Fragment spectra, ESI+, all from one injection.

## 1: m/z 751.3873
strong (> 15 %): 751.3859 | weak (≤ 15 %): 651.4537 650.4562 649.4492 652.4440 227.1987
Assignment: No annotation. RT 8.3 min.

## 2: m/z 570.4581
strong (> 15 %): 133.0854 [C6H13O3+] 177.1123 [C8H17O4+] 553.4302 [C29H61O9+] 371.2277 [C16H35O9+] 491.2876 271.2634 [C17H35O2+] 178.1171 183.2105 [C13H27+] 215.1274 [C11H19O4+] | weak (≤ 15 %): 315.2864 227.2361 [C15H31O+] 554.4319 221.1368 [C10H21O5+] 372.2313 309.2802 [C20H37O2+] 131.0697 [C6H11O3+] 283.1705 265.1649 [C12H25O6+] 327.2023 [C14H31O8+] 134.0869 570.4564 [C29H64NO9+ precursor] 127.1503
Assignment: Ion C29H64NO9+, likely [M+NH4]+ of C29H60O9; structure open. Class: Organooxygen compounds. Confidence 0.98. RT 9.2 min.
Candidates for C29H60O9 [M+NH4]+, with the chance of each: 28% CCCCCCCCCCCCCOCCOCCOCCOCCOCCOCCOCCOCCO; 10% CC(C)CCCCCCCCCCOCCOCCOCCOCCOCCOCCOCCOCCO; 62% other

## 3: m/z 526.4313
strong (> 15 %): 133.0850 177.1125 327.2007 [C14H31O8+] 509.4068 [C27H57O8+] 183.2100 [C13H27+] 271.2629 [C17H35O2+] 134.0887 311.2948 | weak (≤ 15 %): 227.2368 [C15H31O+] 315.2852 239.1504 [C10H23O6+] 510.4073 221.1387 526.4388 283.1752 [C12H27O7+] 328.2062 178.1144 255.2351 173.0796 [C8H13O4+] 283.2646 [C18H35O2+] 141.1644 [C10H21+] 465.3743 [C25H53O7+]
Assignment: Ion C27H60NO8+, likely [M+NH4]+ of C27H56O8; structure open. Class: Organooxygen compounds. Confidence 0.99. RT 9.2 min.
Candidates for C27H56O8 [M+NH4]+, with the chance of each: 23% CCCCCCCCCCCCCOCCOCCOCCOCCOCCOCCOCCO; 15% CC(C)CCCCCCCCCCOCCOCCOCCOCCOCCOCCOCCO; 62% other

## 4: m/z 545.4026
strong (> 15 %): 545.4025 [C28H58NaO8+ precursor] 283.2627 [C18H35O2+] | weak (≤ 15 %): 217.1415 [C11H21O4+] 284.2643
Assignment: Ion C28H58NaO8+, likely [M+Na]+ of C28H58O8; structure open. Another ion of the same compound would help confirm this. Confidence 0.90. RT 9.4 min.

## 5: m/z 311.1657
strong (> 15 %): 161.0965 [C11H13O+ (piece *C(=O)c1ccc(C(C)(C)C)cc1)] 135.0442 [C8H7O2+ methylenedioxybenzyl or methoxybenzoyl] | weak (≤ 15 %): 311.1648 [C20H23O3+ precursor] 162.0999 146.0716 177.0534 [C10H9O3+ (piece *C(=O)CC(=O)c1ccc(OC)cc1)] 136.0468 105.0693 147.0436 150.0676 105.0337 [C7H5O+ benzoyl] 255.1039 107.0494 [C7H7O+ (piece *c1ccc(OC)cc1)] 203.1068 147.0749 118.0788 133.1015 117.0684 [C9H9+] 163.1000 109.0635
Assignment: Level 2: Avobenzone | C20H22O3 | [M+H]+ | c1cc(C(C)(C)C)ccc1C(=O)CC(=O)c1ccc(OC)cc1 Stereochemistry is not determined. Class: Linear 1,3-diarylpropanoids. RT 9.5 min.

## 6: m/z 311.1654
strong (> 15 %): 161.0964 [C11H13O+ (piece *C(=O)c1ccc(C(C)(C)C)cc1)] 135.0441 [C8H7O2+ methylenedioxybenzyl or methoxybenzoyl] | weak (≤ 15 %): 311.1644 [C20H23O3+ precursor] 162.0982 136.0461 177.0542 [C10H9O3+ (piece *C(=O)CC(=O)c1ccc(OC)cc1)] 146.0712 147.0439 150.0683 107.0505 [C7H7O+ (piece *c1ccc(OC)cc1)] 109.0678 118.0797 203.1034 105.0706 133.1011
Assignment: Level 2: Avobenzone | C20H22O3 | [M+H]+ | c1cc(OC)ccc1C(=O)CC(=O)c1ccc(C(C)(C)C)cc1. RT 9.6 min.

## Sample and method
Study organism: Homo sapiens
Acquired on: maXis
Preparation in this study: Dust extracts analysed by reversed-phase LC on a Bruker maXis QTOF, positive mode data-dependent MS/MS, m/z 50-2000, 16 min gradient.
Material: child mattress dust
Health: asthma
Project: Mattress Dust
